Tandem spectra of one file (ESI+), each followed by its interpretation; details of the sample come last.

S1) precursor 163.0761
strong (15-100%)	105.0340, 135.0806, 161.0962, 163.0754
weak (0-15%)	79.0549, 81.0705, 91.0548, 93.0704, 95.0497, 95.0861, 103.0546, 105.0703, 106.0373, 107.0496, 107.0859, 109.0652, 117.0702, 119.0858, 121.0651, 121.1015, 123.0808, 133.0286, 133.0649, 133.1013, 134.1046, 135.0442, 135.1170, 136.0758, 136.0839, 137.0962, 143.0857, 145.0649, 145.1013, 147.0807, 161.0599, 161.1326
Ion formula C10H11O2+; adduct and structure open. RT 434 s.
Fragment ions: m/z 163.0754 C10H11O2+ (precursor); m/z 145.0649 C10H9O+ (H2O lost); m/z 135.0806 C9H11O+ (CO lost); m/z 135.0442 C8H7O2+ (C2H4 lost); m/z 133.0649 C9H9O+ (CH2O lost); m/z 121.0651 C8H9O+ (C2H2O lost); m/z 119.0858 C9H11+ (CO2 lost); m/z 117.0702 C9H9+ (CH2O2 lost); m/z 107.0859 C8H11+ (C2O2 lost); m/z 107.0496 C7H7O+ (C3H4O lost); m/z 105.0703 C8H9+ (C2H2O2 lost); m/z 105.0340 C7H5O+ (C3H6O lost); m/z 93.0704 C7H9+ (C3H2O2 lost); m/z 91.0548 C7H7+ (C3H4O2 lost); m/z 79.0549 C6H7+ (C4H4O2 lost)

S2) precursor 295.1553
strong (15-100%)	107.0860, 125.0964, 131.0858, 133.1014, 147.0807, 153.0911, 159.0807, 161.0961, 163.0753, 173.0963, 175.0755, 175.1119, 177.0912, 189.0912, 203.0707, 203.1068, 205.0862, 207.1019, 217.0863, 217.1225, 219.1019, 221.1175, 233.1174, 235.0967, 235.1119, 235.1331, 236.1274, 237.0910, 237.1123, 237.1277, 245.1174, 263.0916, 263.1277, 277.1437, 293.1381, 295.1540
Ion formula C16H23O5+; adduct and structure open. RT 435 s.
Fragment ions: m/z 295.1540 C16H23O5+ (precursor); m/z 277.1437 C16H21O4+ (H2O lost); m/z 263.1277 C15H19O4+ (CH4O lost); m/z 245.1174 C15H17O3+ (CH6O2 lost); m/z 237.1123 C13H17O4+ (C3H6O lost); m/z 235.1331 C14H19O3+ (C2H4O2 lost); m/z 235.0967 C13H15O4+ (C3H8O lost); m/z 233.1174 C14H17O3+ (C2H6O2 lost); m/z 221.1175 C13H17O3+ (C3H6O2 lost); m/z 219.1019 C13H15O3+ (C3H8O2 lost); m/z 217.1225 C14H17O2+ (C2H6O3 lost); m/z 217.0863 C13H13O3+ (C3H10O2 lost); m/z 207.1019 C12H15O3+ (C4H8O2 lost); m/z 205.0862 C12H13O3+ (C4H10O2 lost); m/z 203.1068 C13H15O2+ (C3H8O3 lost); m/z 189.0912 C12H13O2+; m/z 177.0912 C11H13O2+; m/z 175.1119 C12H15O+; m/z 175.0755 C11H11O2+; m/z 173.0963 C12H13O+; m/z 163.0753 C10H11O2+; m/z 161.0961 C11H13O+; m/z 159.0807 C11H11O+; m/z 153.0911 C9H13O2+; m/z 147.0807 C10H11O+; m/z 133.1014 C10H13+; m/z 131.0858 C10H11+; m/z 125.0964 C8H13O+; m/z 107.0860 C8H11+

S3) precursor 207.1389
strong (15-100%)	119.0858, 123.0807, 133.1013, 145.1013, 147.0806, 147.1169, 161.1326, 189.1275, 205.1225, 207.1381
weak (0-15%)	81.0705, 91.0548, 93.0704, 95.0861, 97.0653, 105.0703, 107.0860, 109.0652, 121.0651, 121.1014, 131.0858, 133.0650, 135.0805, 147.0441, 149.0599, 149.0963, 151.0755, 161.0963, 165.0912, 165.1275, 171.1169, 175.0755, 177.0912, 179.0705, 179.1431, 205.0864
Ion formula C13H19O2+; adduct and structure open. RT 436 s.
Fragment ions: m/z 207.1381 C13H19O2+ (precursor); m/z 189.1275 C13H17O+ (H2O lost); m/z 179.1431 C12H19O+ (CO lost); m/z 177.0912 C11H13O2+ (C2H6 lost); m/z 171.1169 C13H15+ (2 H2O lost); m/z 165.1275 C11H17O+ (C2H2O lost); m/z 165.0912 C10H13O2+ (C3H6 lost); m/z 161.1326 C12H17+ (CH2O2 lost); m/z 161.0963 C11H13O+ (C2H6O lost); m/z 151.0755 C9H11O2+ (C4H8 lost); m/z 149.0963 C10H13O+ (C3H6O lost); m/z 149.0599 C9H9O2+ (C4H10 lost); m/z 147.1169 C11H15+ (C2H4O2 lost); m/z 147.0806 C10H11O+ (C3H8O lost); m/z 145.1013 C11H13+ (C2H6O2 lost); m/z 135.0805 C9H11O+ (C4H8O lost); m/z 133.1013 C10H13+ (C3H6O2 lost); m/z 133.0650 C9H9O+ (C4H10O lost); m/z 131.0858 C10H11+ (C3H8O2 lost); m/z 123.0807 C8H11O+ (C5H8O lost); m/z 121.1014 C9H13+ (C4H6O2 lost); m/z 121.0651 C8H9O+ (C5H10O lost); m/z 119.0858 C9H11+ (C4H8O2 lost); m/z 109.0652 C7H9O+ (C6H10O lost); m/z 107.0860 C8H11+; m/z 105.0703 C8H9+; m/z 97.0653 C6H9O+; m/z 95.0861 C7H11+; m/z 93.0704 C7H9+; m/z 91.0548 C7H7+; m/z 81.0705 C6H9+

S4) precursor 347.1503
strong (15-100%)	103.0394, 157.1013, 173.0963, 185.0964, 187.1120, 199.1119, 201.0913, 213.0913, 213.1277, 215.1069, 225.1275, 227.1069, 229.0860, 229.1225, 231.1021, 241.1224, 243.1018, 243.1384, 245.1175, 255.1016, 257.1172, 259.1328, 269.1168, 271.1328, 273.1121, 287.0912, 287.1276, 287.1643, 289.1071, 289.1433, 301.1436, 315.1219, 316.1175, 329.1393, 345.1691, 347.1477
Ion formula C19H23O6+; adduct and structure open. RT 436 s.
Fragment ions: m/z 347.1477 C19H23O6+ (precursor); m/z 329.1393 C19H21O5+ (H2O lost); m/z 315.1219 C18H19O5+ (CH4O lost); m/z 301.1436 C18H21O4+ (CH2O2 lost); m/z 289.1433 C17H21O4+ (C2H2O2 lost); m/z 289.1071 C16H17O5+ (C3H6O lost); m/z 287.1276 C17H19O4+ (C2H4O2 lost); m/z 287.0912 C16H15O5+ (C3H8O lost); m/z 273.1121 C16H17O4+ (C3H6O2 lost); m/z 271.1328 C17H19O3+ (C2H4O3 lost); m/z 269.1168 C17H17O3+ (C2H6O3 lost); m/z 259.1328 C16H19O3+ (C3H4O3 lost); m/z 257.1172 C16H17O3+ (C3H6O3 lost); m/z 255.1016 C16H15O3+ (C3H8O3 lost); m/z 245.1175 C15H17O3+; m/z 243.1384 C16H19O2+; m/z 243.1018 C15H15O3+; m/z 241.1224 C16H17O2+; m/z 231.1021 C14H15O3+; m/z 229.1225 C15H17O2+; m/z 229.0860 C14H13O3+; m/z 227.1069 C15H15O2+; m/z 225.1275 C16H17O+; m/z 215.1069 C14H15O2+; m/z 213.1277 C15H17O+; m/z 213.0913 C14H13O2+; m/z 201.0913 C13H13O2+; m/z 199.1119 C14H15O+; m/z 187.1120 C13H15O+; m/z 185.0964 C13H13O+; m/z 173.0963 C12H13O+; m/z 157.1013 C12H13+; m/z 103.0394 C4H7O3+

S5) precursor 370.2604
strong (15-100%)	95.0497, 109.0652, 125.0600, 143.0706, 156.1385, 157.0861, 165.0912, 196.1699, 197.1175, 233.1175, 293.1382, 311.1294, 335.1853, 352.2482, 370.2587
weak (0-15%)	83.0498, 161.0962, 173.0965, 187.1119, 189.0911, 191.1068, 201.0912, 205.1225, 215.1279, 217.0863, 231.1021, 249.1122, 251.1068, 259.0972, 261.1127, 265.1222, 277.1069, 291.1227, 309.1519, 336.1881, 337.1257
Ion formula C20H36NO5+; adduct and structure open. RT 437 s.
Fragment ions: m/z 370.2587 C20H36NO5+ (precursor); m/z 352.2482 C20H34NO4+ (H2O lost); m/z 215.1279 C11H19O4+; m/z 201.0912 C13H13O2+; m/z 197.1175 C11H17O3+; m/z 196.1699 C12H22NO+; m/z 191.1068 C12H15O2+; m/z 189.0911 C12H13O2+; m/z 187.1119 C13H15O+; m/z 173.0965 C12H13O+; m/z 165.0912 C10H13O2+; m/z 161.0962 C11H13O+; m/z 157.0861 C8H13O3+; m/z 156.1385 C9H18NO+; m/z 143.0706 C7H11O3+; m/z 125.0600 C7H9O2+; m/z 109.0652 C7H9O+; m/z 95.0497 C6H7O+; m/z 83.0498 C5H7O+

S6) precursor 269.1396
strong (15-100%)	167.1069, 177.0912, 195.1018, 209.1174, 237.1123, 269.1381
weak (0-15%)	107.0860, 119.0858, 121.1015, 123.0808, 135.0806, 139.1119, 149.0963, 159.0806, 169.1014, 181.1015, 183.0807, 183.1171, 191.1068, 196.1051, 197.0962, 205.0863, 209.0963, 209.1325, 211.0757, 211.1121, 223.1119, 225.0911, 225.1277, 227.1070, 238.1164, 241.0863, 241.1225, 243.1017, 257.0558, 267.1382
Likely formula C14H20O5 ([M+H]+, ion C14H21O5+). RT 440 s.
Fragment ions: m/z 269.1381 C14H21O5+ (precursor); m/z 237.1123 C13H17O4+ (CH4O lost); m/z 209.1174 C12H17O3+ (C2H4O2 lost); m/z 205.0863 C12H13O3+ (C2H8O2 lost); m/z 197.0962 C14H13O+ (H8O4 lost); m/z 195.1018 C11H15O3+ (C3H6O2 lost); m/z 191.1068 C12H15O2+ (C2H6O3 lost); m/z 183.0807 C13H11O+ (CH10O4 lost); m/z 177.0912 C11H13O2+ (C3H8O3 lost); m/z 169.1014 C13H13+; m/z 167.1069 C10H15O2+; m/z 159.0806 C11H11O+; m/z 149.0963 C10H13O+; m/z 139.1119 C9H15O+; m/z 135.0806 C9H11O+; m/z 123.0808 C8H11O+; m/z 121.1015 C9H13+; m/z 119.0858 C9H11+; m/z 107.0860 C8H11+

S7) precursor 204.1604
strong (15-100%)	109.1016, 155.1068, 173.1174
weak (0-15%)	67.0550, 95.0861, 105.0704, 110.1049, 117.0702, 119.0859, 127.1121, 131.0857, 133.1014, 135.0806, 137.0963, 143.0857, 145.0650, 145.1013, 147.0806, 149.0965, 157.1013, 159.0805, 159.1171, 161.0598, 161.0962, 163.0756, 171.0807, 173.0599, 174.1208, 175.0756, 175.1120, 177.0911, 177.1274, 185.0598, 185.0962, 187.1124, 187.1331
Likely formula C10H18O3 ([M+NH4]+, ion C10H22NO3+). RT 441 s.
Fragment ions: m/z 187.1331 C10H19O3+ (NH3 lost); m/z 173.1174 C9H17O3+ (CH5N lost); m/z 155.1068 C9H15O2+ (CH7NO lost); m/z 137.0963 C9H13O+ (CH9NO2 lost); m/z 109.1016 C8H13+ (C2H9NO3 lost); m/z 67.0550 C5H7+

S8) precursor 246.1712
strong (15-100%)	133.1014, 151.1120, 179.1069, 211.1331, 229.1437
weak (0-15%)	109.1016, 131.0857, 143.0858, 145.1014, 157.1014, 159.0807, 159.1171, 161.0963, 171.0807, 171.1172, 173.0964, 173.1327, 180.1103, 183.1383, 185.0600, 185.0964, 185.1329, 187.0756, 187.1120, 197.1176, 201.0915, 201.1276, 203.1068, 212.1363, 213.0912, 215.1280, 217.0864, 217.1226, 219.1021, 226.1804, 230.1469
Likely formula C12H20O4 ([M+NH4]+, ion C12H24NO4+). RT 443 s.
Fragment ions: m/z 229.1437 C12H21O4+ (NH3 lost); m/z 215.1280 C11H19O4+ (CH5N lost); m/z 211.1331 C12H19O3+ (H2O + NH3 lost); m/z 197.1176 C11H17O3+ (CH7NO lost); m/z 183.1383 C11H19O2+ (CH5NO2 lost); m/z 179.1069 C11H15O2+ (CH9NO2 lost); m/z 161.0963 C11H13O+ (CH11NO3 lost); m/z 157.1014 C12H13+ (H11NO4 lost); m/z 151.1120 C10H15O+ (C2H9NO3 lost); m/z 143.0858 C11H11+; m/z 133.1014 C10H13+

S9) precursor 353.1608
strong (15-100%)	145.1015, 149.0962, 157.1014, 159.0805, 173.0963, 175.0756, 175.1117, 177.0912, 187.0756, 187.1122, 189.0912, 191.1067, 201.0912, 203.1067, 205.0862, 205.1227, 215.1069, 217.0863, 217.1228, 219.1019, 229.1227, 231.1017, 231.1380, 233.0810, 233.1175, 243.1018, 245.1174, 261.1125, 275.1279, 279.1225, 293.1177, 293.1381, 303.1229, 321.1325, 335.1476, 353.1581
Likely formula C18H24O7 ([M+H]+, ion C18H25O7+). RT 444 s.
Fragment ions: m/z 353.1581 C18H25O7+ (precursor); m/z 321.1325 C17H21O6+ (CH4O lost); m/z 303.1229 C17H19O5+ (CH6O2 lost); m/z 293.1381 C16H21O5+ (C2H4O2 lost); m/z 279.1225 C15H19O5+ (C3H6O2 lost); m/z 275.1279 C16H19O4+ (C2H6O3 lost); m/z 261.1125 C15H17O4+ (C3H8O3 lost); m/z 245.1174 C15H17O3+; m/z 243.1018 C15H15O3+; m/z 233.1175 C14H17O3+; m/z 233.0810 C13H13O4+; m/z 231.1380 C15H19O2+; m/z 231.1017 C14H15O3+; m/z 229.1227 C15H17O2+; m/z 219.1019 C13H15O3+; m/z 217.1228 C14H17O2+; m/z 217.0863 C13H13O3+; m/z 215.1069 C14H15O2+; m/z 205.1227 C13H17O2+; m/z 205.0862 C12H13O3+; m/z 203.1067 C13H15O2+; m/z 201.0912 C13H13O2+; m/z 191.1067 C12H15O2+; m/z 189.0912 C12H13O2+; m/z 187.1122 C13H15O+; m/z 187.0756 C12H11O2+; m/z 177.0912 C11H13O2+; m/z 175.1117 C12H15O+; m/z 175.0756 C11H11O2+; m/z 173.0963 C12H13O+; m/z 159.0805 C11H11O+; m/z 157.1014 C12H13+; m/z 149.0962 C10H13O+; m/z 145.1015 C11H13+

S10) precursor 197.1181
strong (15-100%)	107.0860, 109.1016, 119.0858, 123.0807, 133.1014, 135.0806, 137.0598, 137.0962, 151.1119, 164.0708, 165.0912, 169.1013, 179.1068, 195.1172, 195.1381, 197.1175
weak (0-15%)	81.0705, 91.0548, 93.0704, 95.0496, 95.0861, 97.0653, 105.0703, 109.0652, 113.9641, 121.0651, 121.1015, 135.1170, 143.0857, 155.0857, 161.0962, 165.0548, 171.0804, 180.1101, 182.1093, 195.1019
Ion formula C11H17O3+; adduct and structure open. RT 444 s.
Fragment ions: m/z 197.1175 C11H17O3+ (precursor); m/z 179.1068 C11H15O2+ (H2O lost); m/z 165.0912 C10H13O2+ (CH4O lost); m/z 161.0962 C11H13O+ (2 H2O lost); m/z 151.1119 C10H15O+ (CH2O2 lost); m/z 143.0857 C11H11+ (3 H2O lost); m/z 137.0962 C9H13O+ (C2H4O2 lost); m/z 137.0598 C8H9O2+ (C3H8O lost); m/z 135.1170 C10H15+ (CH2O3 lost); m/z 135.0806 C9H11O+ (C2H6O2 lost); m/z 133.1014 C10H13+ (CH2O2 + H2O lost); m/z 123.0807 C8H11O+ (C3H6O2 lost); m/z 121.1015 C9H13+ (C2H4O3 lost); m/z 121.0651 C8H9O+ (C3H8O2 lost); m/z 119.0858 C9H11+ (C2H6O3 lost); m/z 109.1016 C8H13+ (C3H4O3 lost); m/z 109.0652 C7H9O+ (C4H8O2 lost); m/z 107.0860 C8H11+ (C3H6O3 lost); m/z 105.0703 C8H9+ (C3H8O3 lost); m/z 97.0653 C6H9O+; m/z 95.0861 C7H11+; m/z 95.0496 C6H7O+; m/z 93.0704 C7H9+; m/z 91.0548 C7H7+; m/z 81.0705 C6H9+

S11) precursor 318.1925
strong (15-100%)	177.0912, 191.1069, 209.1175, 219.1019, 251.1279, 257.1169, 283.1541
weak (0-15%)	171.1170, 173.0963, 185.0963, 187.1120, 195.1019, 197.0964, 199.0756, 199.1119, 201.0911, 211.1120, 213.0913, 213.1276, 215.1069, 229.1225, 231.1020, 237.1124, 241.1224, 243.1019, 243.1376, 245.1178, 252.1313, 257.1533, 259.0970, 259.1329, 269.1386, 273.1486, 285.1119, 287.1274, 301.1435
Likely formula C15H24O6 ([M+NH4]+, ion C15H28NO6+). RT 444 s.
Fragment ions: m/z 283.1541 C15H23O5+ (H2O + NH3 lost); m/z 269.1386 C14H21O5+ (CH7NO lost); m/z 251.1279 C14H19O4+ (CH9NO2 lost); m/z 237.1124 C13H17O4+ (C2H11NO2 lost); m/z 229.1225 C15H17O2+ (H11NO4 lost); m/z 219.1019 C13H15O3+ (C2H13NO3 lost); m/z 215.1069 C14H15O2+; m/z 209.1175 C12H17O3+; m/z 201.0911 C13H13O2+; m/z 199.1119 C14H15O+; m/z 191.1069 C12H15O2+; m/z 187.1120 C13H15O+; m/z 185.0963 C13H13O+; m/z 173.0963 C12H13O+; m/z 171.1170 C13H15+

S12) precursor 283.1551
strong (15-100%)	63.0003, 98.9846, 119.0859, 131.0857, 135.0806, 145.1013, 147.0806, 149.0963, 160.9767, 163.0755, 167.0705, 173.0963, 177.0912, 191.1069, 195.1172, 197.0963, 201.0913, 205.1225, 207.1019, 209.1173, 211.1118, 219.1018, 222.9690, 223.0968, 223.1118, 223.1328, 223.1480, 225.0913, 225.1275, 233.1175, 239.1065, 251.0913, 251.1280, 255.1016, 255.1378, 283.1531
Likely formula C15H22O5 ([M+H]+, ion C15H23O5+). RT 445 s.
Fragment ions: m/z 283.1531 C15H23O5+ (precursor); m/z 251.1280 C14H19O4+ (CH4O lost); m/z 233.1175 C14H17O3+ (CH6O2 lost); m/z 223.1328 C13H19O3+ (C2H4O2 lost); m/z 223.0968 C12H15O4+ (C3H8O lost); m/z 219.1018 C13H15O3+ (C2H8O2 lost); m/z 211.1118 C15H15O+ (H8O4 lost); m/z 209.1173 C12H17O3+ (C3H6O2 lost); m/z 207.1019 C12H15O3+ (C3H8O2 lost); m/z 205.1225 C13H17O2+ (C2H6O3 lost); m/z 201.0913 C13H13O2+ (C2H10O3 lost); m/z 197.0963 C14H13O+ (CH10O4 lost); m/z 191.1069 C12H15O2+ (C3H8O3 lost); m/z 177.0912 C11H13O2+; m/z 173.0963 C12H13O+; m/z 167.0705 C9H11O3+; m/z 163.0755 C10H11O2+; m/z 149.0963 C10H13O+; m/z 147.0806 C10H11O+; m/z 145.1013 C11H13+; m/z 135.0806 C9H11O+; m/z 131.0857 C10H11+; m/z 119.0859 C9H11+

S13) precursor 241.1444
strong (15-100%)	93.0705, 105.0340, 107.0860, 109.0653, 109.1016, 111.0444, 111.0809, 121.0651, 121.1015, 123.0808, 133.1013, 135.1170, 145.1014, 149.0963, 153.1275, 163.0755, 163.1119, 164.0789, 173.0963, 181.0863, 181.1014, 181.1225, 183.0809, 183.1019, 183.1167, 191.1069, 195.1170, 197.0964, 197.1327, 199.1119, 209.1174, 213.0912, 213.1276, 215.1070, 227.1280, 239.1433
Likely formula C13H20O4 ([M+H]+, ion C13H21O4+). RT 447 s.
Fragment ions: m/z 227.1280 C12H19O4+ (CH2 lost); m/z 209.1174 C12H17O3+ (CH4O lost); m/z 191.1069 C12H15O2+ (CH6O2 lost); m/z 183.1019 C10H15O3+ (C3H6O lost); m/z 181.1225 C11H17O2+ (C2H4O2 lost); m/z 181.0863 C10H13O3+ (C3H8O lost); m/z 173.0963 C12H13O+ (CH8O3 lost); m/z 163.1119 C11H15O+ (C2H6O3 lost); m/z 163.0755 C10H11O2+ (C3H10O2 lost); m/z 153.1275 C10H17O+ (C3H4O3 lost); m/z 149.0963 C10H13O+ (C3H8O3 lost); m/z 145.1014 C11H13+ (C2H8O4 lost); m/z 135.1170 C10H15+; m/z 133.1013 C10H13+; m/z 123.0808 C8H11O+; m/z 121.1015 C9H13+; m/z 121.0651 C8H9O+; m/z 111.0809 C7H11O+; m/z 111.0444 C6H7O2+; m/z 109.1016 C8H13+; m/z 109.0653 C7H9O+; m/z 107.0860 C8H11+; m/z 105.0340 C7H5O+; m/z 93.0705 C7H9+

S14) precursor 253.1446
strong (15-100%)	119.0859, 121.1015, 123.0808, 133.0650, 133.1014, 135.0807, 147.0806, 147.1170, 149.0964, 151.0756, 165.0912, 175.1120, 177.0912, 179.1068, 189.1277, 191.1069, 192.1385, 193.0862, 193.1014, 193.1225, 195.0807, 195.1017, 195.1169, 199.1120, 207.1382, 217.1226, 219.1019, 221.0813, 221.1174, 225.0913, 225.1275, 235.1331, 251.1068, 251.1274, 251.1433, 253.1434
Ion formula C14H21O4+; adduct and structure open. RT 448 s.
Fragment ions: m/z 253.1434 C14H21O4+ (precursor); m/z 235.1331 C14H19O3+ (H2O lost); m/z 221.1174 C13H17O3+ (CH4O lost); m/z 219.1019 C13H15O3+ (CH6O lost); m/z 217.1226 C14H17O2+ (2 H2O lost); m/z 207.1382 C13H19O2+ (CH2O2 lost); m/z 199.1120 C14H15O+ (3 H2O lost); m/z 195.1017 C11H15O3+ (C3H6O lost); m/z 193.1225 C12H17O2+ (C2H4O2 lost); m/z 193.0862 C11H13O3+ (C3H8O lost); m/z 191.1069 C12H15O2+ (C2H6O2 lost); m/z 189.1277 C13H17O+ (CH2O2 + H2O lost); m/z 179.1068 C11H15O2+ (C3H6O2 lost); m/z 177.0912 C11H13O2+ (C3H8O2 lost); m/z 175.1120 C12H15O+ (C2H6O3 lost); m/z 165.0912 C10H13O2+ (C4H8O2 lost); m/z 151.0756 C9H11O2+; m/z 149.0964 C10H13O+; m/z 147.1170 C11H15+; m/z 147.0806 C10H11O+; m/z 135.0807 C9H11O+; m/z 133.1014 C10H13+; m/z 133.0650 C9H9O+; m/z 123.0808 C8H11O+; m/z 121.1015 C9H13+; m/z 119.0859 C9H11+

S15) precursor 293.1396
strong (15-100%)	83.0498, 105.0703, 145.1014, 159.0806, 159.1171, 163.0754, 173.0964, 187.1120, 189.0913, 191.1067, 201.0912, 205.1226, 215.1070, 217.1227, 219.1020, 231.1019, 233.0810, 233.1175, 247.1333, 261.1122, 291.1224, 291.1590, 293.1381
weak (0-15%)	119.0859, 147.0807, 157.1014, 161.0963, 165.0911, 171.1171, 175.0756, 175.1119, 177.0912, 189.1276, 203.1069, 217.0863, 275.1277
Ion formula C16H21O5+; adduct and structure open. RT 451 s.
Fragment ions: m/z 293.1381 C16H21O5+ (precursor); m/z 275.1277 C16H19O4+ (H2O lost); m/z 261.1122 C15H17O4+ (CH4O lost); m/z 247.1333 C15H19O3+ (CH2O2 lost); m/z 233.1175 C14H17O3+ (C2H4O2 lost); m/z 233.0810 C13H13O4+ (C3H8O lost); m/z 231.1019 C14H15O3+ (C2H6O2 lost); m/z 219.1020 C13H15O3+ (C3H6O2 lost); m/z 217.1227 C14H17O2+ (C2H4O3 lost); m/z 217.0863 C13H13O3+ (C3H8O2 lost); m/z 215.1070 C14H15O2+ (C2H6O3 lost); m/z 205.1226 C13H17O2+ (C3H4O3 lost); m/z 203.1069 C13H15O2+ (C3H6O3 lost); m/z 201.0912 C13H13O2+ (C3H8O3 lost); m/z 191.1067 C12H15O2+; m/z 189.1276 C13H17O+; m/z 189.0913 C12H13O2+; m/z 187.1120 C13H15O+; m/z 177.0912 C11H13O2+; m/z 175.1119 C12H15O+; m/z 175.0756 C11H11O2+; m/z 173.0964 C12H13O+; m/z 171.1171 C13H15+; m/z 165.0911 C10H13O2+; m/z 163.0754 C10H11O2+; m/z 161.0963 C11H13O+; m/z 159.1171 C12H15+; m/z 159.0806 C11H11O+; m/z 157.1014 C12H13+; m/z 147.0807 C10H11O+; m/z 145.1014 C11H13+; m/z 119.0859 C9H11+; m/z 105.0703 C8H9+; m/z 83.0498 C5H7O+

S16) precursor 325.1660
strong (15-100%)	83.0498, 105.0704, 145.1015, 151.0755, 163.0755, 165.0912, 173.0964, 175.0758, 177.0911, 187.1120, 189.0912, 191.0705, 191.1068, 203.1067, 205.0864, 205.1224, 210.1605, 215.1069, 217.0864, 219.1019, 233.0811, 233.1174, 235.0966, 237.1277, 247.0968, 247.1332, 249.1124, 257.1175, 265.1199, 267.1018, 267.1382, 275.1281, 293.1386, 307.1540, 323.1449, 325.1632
Ion formula C17H25O6+; adduct and structure open. RT 451 s.
Fragment ions: m/z 325.1632 C17H25O6+ (precursor); m/z 307.1540 C17H23O5+ (H2O lost); m/z 293.1386 C16H21O5+ (CH4O lost); m/z 275.1281 C16H19O4+ (CH6O2 lost); m/z 257.1175 C16H17O3+ (CH8O3 lost); m/z 249.1124 C14H17O4+ (C3H8O2 lost); m/z 247.1332 C15H19O3+ (C2H6O3 lost); m/z 247.0968 C14H15O4+ (C3H10O2 lost); m/z 235.0966 C13H15O4+ (C4H10O2 lost); m/z 233.1174 C14H17O3+ (C3H8O3 lost); m/z 219.1019 C13H15O3+; m/z 215.1069 C14H15O2+; m/z 205.1224 C13H17O2+; m/z 205.0864 C12H13O3+; m/z 203.1067 C13H15O2+; m/z 191.1068 C12H15O2+; m/z 191.0705 C11H11O3+; m/z 189.0912 C12H13O2+; m/z 187.1120 C13H15O+; m/z 177.0911 C11H13O2+; m/z 175.0758 C11H11O2+; m/z 173.0964 C12H13O+; m/z 165.0912 C10H13O2+; m/z 163.0755 C10H11O2+; m/z 151.0755 C9H11O2+; m/z 145.1015 C11H13+; m/z 105.0704 C8H9+; m/z 83.0498 C5H7O+

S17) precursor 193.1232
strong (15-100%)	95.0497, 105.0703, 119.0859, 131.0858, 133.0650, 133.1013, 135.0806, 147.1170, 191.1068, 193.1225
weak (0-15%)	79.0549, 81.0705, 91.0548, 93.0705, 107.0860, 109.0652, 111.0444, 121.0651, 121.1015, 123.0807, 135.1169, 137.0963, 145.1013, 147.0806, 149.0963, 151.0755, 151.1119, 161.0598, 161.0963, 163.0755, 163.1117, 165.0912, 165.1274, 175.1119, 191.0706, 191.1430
Ion formula C12H17O2+; adduct and structure open. RT 452 s.
Fragment ions: m/z 193.1225 C12H17O2+ (precursor); m/z 175.1119 C12H15O+ (H2O lost); m/z 165.1274 C11H17O+ (CO lost); m/z 165.0912 C10H13O2+ (C2H4 lost); m/z 163.1117 C11H15O+ (CH2O lost); m/z 163.0755 C10H11O2+ (C2H6 lost); m/z 161.0963 C11H13O+ (CH4O lost); m/z 151.1119 C10H15O+ (C2H2O lost); m/z 151.0755 C9H11O2+ (C3H6 lost); m/z 149.0963 C10H13O+ (C2H4O lost); m/z 147.1170 C11H15+ (CH2O2 lost); m/z 147.0806 C10H11O+ (C2H6O lost); m/z 145.1013 C11H13+ (CH4O2 lost); m/z 137.0963 C9H13O+ (C3H4O lost); m/z 135.1169 C10H15+ (C2H2O2 lost); m/z 135.0806 C9H11O+ (C3H6O lost); m/z 133.1013 C10H13+ (C2H4O2 lost); m/z 133.0650 C9H9O+ (C3H8O lost); m/z 131.0858 C10H11+ (C2H6O2 lost); m/z 123.0807 C8H11O+ (C4H6O lost); m/z 121.1015 C9H13+ (C3H4O2 lost); m/z 121.0651 C8H9O+ (C4H8O lost); m/z 119.0859 C9H11+ (C3H6O2 lost); m/z 111.0444 C6H7O2+ (C6H10 lost); m/z 109.0652 C7H9O+ (C5H8O lost); m/z 107.0860 C8H11+ (C4H6O2 lost); m/z 105.0703 C8H9+ (C4H8O2 lost); m/z 95.0497 C6H7O+ (C6H10O lost); m/z 93.0705 C7H9+; m/z 91.0548 C7H7+; m/z 81.0705 C6H9+; m/z 79.0549 C6H7+

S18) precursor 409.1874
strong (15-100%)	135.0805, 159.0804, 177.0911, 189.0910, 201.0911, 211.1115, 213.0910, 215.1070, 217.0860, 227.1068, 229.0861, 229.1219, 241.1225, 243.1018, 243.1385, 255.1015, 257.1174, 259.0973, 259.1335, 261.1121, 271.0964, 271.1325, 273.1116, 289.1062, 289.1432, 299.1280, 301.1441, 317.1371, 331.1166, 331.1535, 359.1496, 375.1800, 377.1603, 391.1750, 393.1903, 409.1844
Tentative composition C21H29O8+. RT 455 s.
Fragment ions: m/z 409.1844 C21H29O8+ (precursor); m/z 391.1750 C21H27O7+ (H2O lost); m/z 377.1603 C20H25O7+ (CH4O lost); m/z 359.1496 C20H23O6+ (CH6O2 lost); m/z 331.1535 C19H23O5+ (C2H6O3 lost); m/z 331.1166 C18H19O6+ (C3H10O2 lost); m/z 301.1441 C18H21O4+; m/z 299.1280 C18H19O4+; m/z 289.1432 C17H21O4+; m/z 289.1062 C16H17O5+; m/z 273.1116 C16H17O4+; m/z 271.1325 C17H19O3+; m/z 261.1121 C15H17O4+; m/z 259.1335 C16H19O3+; m/z 259.0973 C15H15O4+; m/z 257.1174 C16H17O3+; m/z 243.1385 C16H19O2+; m/z 243.1018 C15H15O3+; m/z 241.1225 C16H17O2+; m/z 229.1219 C15H17O2+; m/z 229.0861 C14H13O3+; m/z 227.1068 C15H15O2+; m/z 217.0860 C13H13O3+; m/z 215.1070 C14H15O2+; m/z 213.0910 C14H13O2+; m/z 211.1115 C15H15O+; m/z 201.0911 C13H13O2+; m/z 189.0910 C12H13O2+; m/z 177.0911 C11H13O2+; m/z 159.0804 C11H11O+; m/z 135.0805 C9H11O+

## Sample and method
Listed for the study as a whole: Synechococcus, environmental samples
Mass spectrometer: Q Exactive HF-X
Preparation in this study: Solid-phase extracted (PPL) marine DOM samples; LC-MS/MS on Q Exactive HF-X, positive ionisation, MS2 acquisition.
Study design: Interlaboratory comparison of LC-MS analysis of marine dissolved organic matter and algal extracts. Runs are replicate injections of DOM samples and blanks from one lab in positive mode.
Method: positive mode, MS2, Q Exactive HF-X
Study: DOM Interlab-LCMS 2021 - lab 18
Tags: DOM, Interlab LCMS
MassIVE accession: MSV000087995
